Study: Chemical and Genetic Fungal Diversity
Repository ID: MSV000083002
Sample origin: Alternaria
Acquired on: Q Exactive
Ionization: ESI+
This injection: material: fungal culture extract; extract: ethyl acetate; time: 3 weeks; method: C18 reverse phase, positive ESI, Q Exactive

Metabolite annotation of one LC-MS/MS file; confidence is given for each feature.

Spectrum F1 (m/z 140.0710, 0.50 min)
{140.070, 100} precursor|{98.060, 21} C5H8NO+ (loss of C2H2O)|{83.049, 15} C5H7O+ (loss of C2H3NO)|{122.060, 14} C7H8NO+ (loss of H2O)|{111.044, 13} C6H7O2+ (loss of CH3N)|{97.065, 13} C6H9O+ (loss of HNCO)|{95.049, 11} C6H7O+ (loss of CH3NO)|{95.086, 10}|{93.070, 10}|{67.054, 8} C5H7+ (loss of C2H3NO2)|{79.054, 7} C6H7+ (loss of CH3NO2)|{112.076, 7} C6H10NO+ (loss of CO)|{70.065, 7} C4H8N+ (loss of C3H2O2)|{74.096, 7}
-> The ion is C7H10NO2+. Possibly formed in the source. (p = 0.95)

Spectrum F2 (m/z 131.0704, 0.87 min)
{69.070, 100} C5H9+ (loss of CH2O3)|{71.049, 36} C4H7O+ (loss of C2H4O2)|{113.060, 30} C6H9O2+ (loss of H2O)|{131.070, 16} precursor|{89.060, 11} C4H9O2+ (loss of C2H2O)|{86.096, 8}|{103.039, 7} C4H7O3+ (loss of C2H4)|{84.044, 6}|{70.073, 4}
-> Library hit: Mevalolactone; C6H10O3; [M+H]+; CC1(O)CCOC(=O)C1.

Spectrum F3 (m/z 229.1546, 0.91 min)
{116.071, 100} C5H10NO2+|{211.108, 62}|{86.096, 60} C5H12N+|{141.102, 47} C7H13N2O+ (loss of C4H8O2)|{229.155, 19} precursor|{169.097, 13} C8H13N2O2+ (loss of C3H8O)|{196.989, 12}|{70.065, 10} C4H8N+|{150.055, 10}|{113.035, 8} C4H5N2O2+|{183.077, 8}|{109.101, 8} C8H13+|{197.988, 7}|{149.940, 5}
-> Ion C11H21N2O3+, likely [M+H]+ of C11H20N2O3; structure open. Class: Carboxylic acids and derivatives. (p = 0.92).
Ranked candidates for C11H20N2O3 [M+H]+: Leucylproline, CC(C)CC(N)C(=O)N1CCCC1C(=O)O, p=0.30 | H-Ile-Pro-OH, CCC(C)C(N)C(=O)N1CCCC1C(=O)O, p=0.15 | not listed, p=0.55

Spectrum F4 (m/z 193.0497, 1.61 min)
{165.055, 100} C9H9O3+ (loss of CO)|{193.050, 49} precursor|{147.044, 17} C9H7O2+ (loss of CH2O2)|{174.055, 13}|{151.039, 5} C8H7O3+ (loss of C2H2O)|{166.058, 5}|{110.060, 5}
-> The ion is C10H9O4+. (p = 1.00)

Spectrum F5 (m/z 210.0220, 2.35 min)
{210.022, 100} precursor|{192.011, 78} C9H6NO2S+ (loss of H2O)|{164.016, 77} C8H6NOS+ (loss of CH2O2)|{182.027, 20} C8H8NO2S+ (loss of CO)|{193.015, 5}|{165.020, 4}
-> Ion C9H8NO3S+, likely [M+H]+ of C9H7NO3S; structure open. (p = 0.88)

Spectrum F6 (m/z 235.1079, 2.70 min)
{192.102, 100} C11H14NO2+ (loss of HNCO)|{146.096, 69} C10H12N+ (loss of C2H3NO3)|{235.106, 38} precursor|{217.085, 22}|{218.081, 18} C12H12NO3+ (loss of NH3)|{148.076, 11} C9H10NO+ (loss of C3H5NO2)|{189.091, 10}|{175.075, 10} C11H11O2+ (loss of CH4N2O)|{114.055, 8} C5H8NO2+|{193.106, 6}|{161.096, 5} C11H13O+ (loss of CH2N2O2)|{160.076, 5} C10H10NO+ (loss of C2H5NO2)|{174.091, 4} C11H12NO+ (loss of CH3NO2)
-> Ion C12H15N2O3+, likely [M+H]+ of C12H14N2O3; structure open. (p = 0.85)

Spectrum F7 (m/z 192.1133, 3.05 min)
{192.114, 100} precursor|{175.087, 62} C10H11N2O+ (loss of NH3)|{147.092, 50} C9H11N2+ (loss of CH3NO)|{174.055, 8}|{148.099, 5}|{148.076, 5} C9H10NO+ (loss of CH4N2)|{176.090, 4}|{133.101, 4}|{145.076, 4} C9H9N2+ (loss of CH5NO)|{132.068, 3}|{137.036, 3}|{119.060, 3} C7H7N2+ (loss of C3H7NO)|{151.039, 3}
-> The ion is C10H14N3O+. (p = 0.97)

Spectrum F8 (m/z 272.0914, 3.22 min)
{255.065, 100} C15H11O4+ (loss of NH3)|{272.092, 95} precursor|{165.088, 40}|{195.099, 13}|{227.069, 12}|{199.075, 9} C13H11O2+ (loss of C2H3NO2)|{257.068, 9}|{256.069, 8}
-> The ion is C15H14NO4+. (p = 1.00)

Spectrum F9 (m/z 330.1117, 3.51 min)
{227.085, 100} C10H15N2O2S+|{284.106, 52} C12H18N3O3S+ (loss of CH2O2)|{184.079, 40} C9H14NOS+|{330.112, 29} precursor|{255.080, 27} C11H15N2O3S+ (loss of C2H5NO2)|{199.090, 11} C9H15N2OS+|{312.101, 11} C13H18N3O4S+ (loss of H2O)|{116.016, 7} C4H6NOS+|{228.088, 6}|{163.073, 6}|{76.039, 4} C2H6NO2+
-> Tentative composition C13H20N3O5S+. (p = 0.51)

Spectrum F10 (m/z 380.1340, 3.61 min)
{86.096, 100} C5H12N+|{362.124, 23} C18H20NO7+ (loss of H2O)|{316.118, 18} C17H18NO5+ (loss of CH2O2 + H2O)|{338.123, 15} C16H20NO7+ (loss of C2H2O)|{320.112, 14} C16H18NO6+ (loss of C2H4O2)|{231.029, 12} C12H7O5+|{272.168, 10}|{362.233, 9}|{344.114, 9} C18H18NO6+ (loss of 2 H2O)|{292.118, 9} C15H18NO5+ (loss of C3H4O3)|{349.071, 9}|{116.107, 9} C6H14NO+|{123.117, 9} C9H15+|{216.123, 7} C10H18NO4+
-> The ion is C18H22NO8+. (p = 0.98)

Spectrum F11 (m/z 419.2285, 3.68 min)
{58.065, 100} C3H8N+|{86.096, 77} C5H12N+|{362.105, 59}|{378.051, 53}|{143.082, 50} C6H11N2O2+|{146.060, 41} C9H8NO+|{203.082, 27} C11H11N2O2+|{363.112, 26}|{115.087, 25} C5H11N2O+|{401.194, 23} C21H27N3O5+•|{306.145, 15} C15H20N3O4+|{169.061, 13} C7H9N2O3+|{313.187, 13} C14H25N4O4+|{171.149, 13} C9H19N2O+
-> Ion C21H31N4O5+, likely [M+H]+ of C21H30N4O5; structure open. Class: Carboxylic acids and derivatives. (p = 0.92)

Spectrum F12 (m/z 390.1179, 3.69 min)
{344.113, 100} C18H18NO6+ (loss of CH2O2)|{149.023, 54} C8H5O3+|{72.081, 33} C4H10N+|{372.108, 32} C19H18NO7+ (loss of H2O)|{151.039, 18} C8H7O3+|{230.139, 18}|{186.076, 16} C8H12NO4+|{345.116, 12}|{319.045, 12} C15H11O8+ (loss of C4H9N)|{390.114, 12} precursor|{290.112, 9}|{71.086, 9} C5H11+|{167.034, 8} C8H7O4+|{301.034, 8} C15H9O7+ (loss of C4H11NO)
-> Ion C19H20NO8+, likely [M+H]+ of C19H19NO8; structure open. (p = 0.82)

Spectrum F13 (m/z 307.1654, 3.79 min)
{166.086, 100} C9H12NO2+|{120.081, 97} C8H10N+|{114.091, 95} C6H12NO+|{288.196, 47}|{72.081, 43} C4H10N+|{142.086, 28} C7H12NO2+|{289.201, 14}|{307.162, 10} precursor|{135.044, 9} C8H7O2+|{140.071, 8} C7H10NO2+|{159.065, 8} C7H11O4+|{176.068, 6}|{112.076, 6} C6H10NO+|{167.090, 5}
-> The ion is C16H23N2O4+. (p = 1.00)

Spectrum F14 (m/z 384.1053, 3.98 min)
{384.105, 100} precursor|{366.096, 20} C18H17NNaO6+ (loss of H2O)|{299.016, 19} C13H8NaO7+ (loss of C5H11N)|{338.100, 12} C17H17NNaO5+ (loss of CH2O2)|{343.152, 10}|{215.031, 5} C10H8NaO4+|{367.188, 3}|{108.078, 3} C5H11NNa+|{366.144, 3}|{245.151, 3}|{203.104, 2}|{163.037, 2} C7H8NaO3+|{367.098, 2}|{86.096, 2} C5H12N+
-> Level 4: C18H19NO7 | [M+Na]+.

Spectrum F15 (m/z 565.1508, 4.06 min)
{261.076, 100}|{287.072, 73}|{217.086, 60}|{243.083, 52}|{272.081, 51}|{485.140, 40}|{269.062, 33}|{503.151, 25} C20H18F3N10O3+ (loss of CH2O3)|{243.064, 18}|{529.129, 14} C21H16F3N10O4+ (loss of 2 H2O)|{547.142, 13} C21H18F3N10O5+ (loss of H2O)|{233.081, 13}|{290.091, 13}|{286.076, 12} C7H11F3N5O4+
-> Ion C21H20F3N10O6+; neutral C21H19F3N10O6, RDBE 16; structure open.

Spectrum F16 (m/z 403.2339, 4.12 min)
{58.065, 100} C3H8N+|{86.096, 73} C5H12N+|{143.082, 73} C6H11N2O2+|{120.081, 33} C8H10N+|{290.150, 27} C15H20N3O3+|{115.087, 26} C5H11N2O+|{171.149, 18} C9H19N2O+|{233.165, 16} C14H21N2O+|{357.203, 15}|{358.129, 10}|{199.144, 9} C10H19N2O2+|{238.155, 8} C12H20N3O2+|{256.166, 7} C12H22N3O3+|{261.160, 6} C15H21N2O2+
-> Ion C21H31N4O4+, likely [M+H]+ of C21H30N4O4; structure open. (p = 1.00)

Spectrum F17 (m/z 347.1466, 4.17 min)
{347.147, 100} precursor|{109.101, 68} C8H13+|{247.133, 25} C15H19O3+|{329.213, 24}|{187.116, 16}|{265.143, 16} C15H21O4+ (loss of C2H3NaO2)|{221.117, 15} C13H17O3+|{141.055, 15} C7H9O3+|{287.126, 13} C15H20NaO4+ (loss of C2H4O2)|{123.044, 13} C7H7O2+|{107.086, 13} C8H11+|{186.113, 12}|{81.070, 12} C6H9+|{189.164, 11} C14H21+
-> Ion C17H24NaO6+, likely [M+Na]+ of C17H24O6; structure open. (p = 0.91)

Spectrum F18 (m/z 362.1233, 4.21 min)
{344.112, 100} C18H18NO6+ (loss of H2O)|{86.096, 79} C5H12N+|{259.024, 66} C13H7O6+|{316.118, 65} C17H18NO5+ (loss of CH2O2)|{151.039, 31} C8H7O3+|{277.034, 16} C13H9O7+ (loss of C5H11N)|{258.048, 15}|{345.117, 12}|{203.034, 10} C11H7O4+|{231.029, 9} C12H7O5+|{166.086, 9} C9H12NO2+|{287.079, 9}|{69.070, 8} C5H9+|{317.121, 8}
-> The ion is C18H20NO7+. (p = 0.99)

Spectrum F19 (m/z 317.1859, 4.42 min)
{134.096, 100} C9H12N+|{128.107, 11} C7H14NO+|{86.096, 8} C5H12N+|{135.100, 5}
-> Tentative composition C18H25N2O3+. (p = 0.89).
Ranked candidates for C18H26N2O4 [M+H-H2O]+: Simplicilliumtide H, CCC(C)C(NC(C)=O)C(=O)N(C)C(Cc1ccccc1)C(=O)O, p=0.34 | CC(=O)NC(CC(C)C)C(=O)N(C)C(Cc1ccccc1)C(=O)O (in silico), p=0.06 | not listed, p=0.60

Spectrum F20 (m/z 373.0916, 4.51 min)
{247.060, 100} C13H11O5+|{235.060, 77} C12H11O5+|{354.133, 50}|{127.039, 45} C6H7O3+|{151.039, 32} C8H7O3+|{373.091, 18} precursor|{355.137, 17}|{141.018, 14} C6H5O4+|{336.123, 11}|{139.039, 9} C7H7O3+|{248.063, 8}|{205.050, 8} C11H9O4+|{137.060, 5} C8H9O2+|{236.064, 5}
-> Ion C19H17O8+, likely [M+H]+ of C19H16O8; structure open. (p = 0.98)
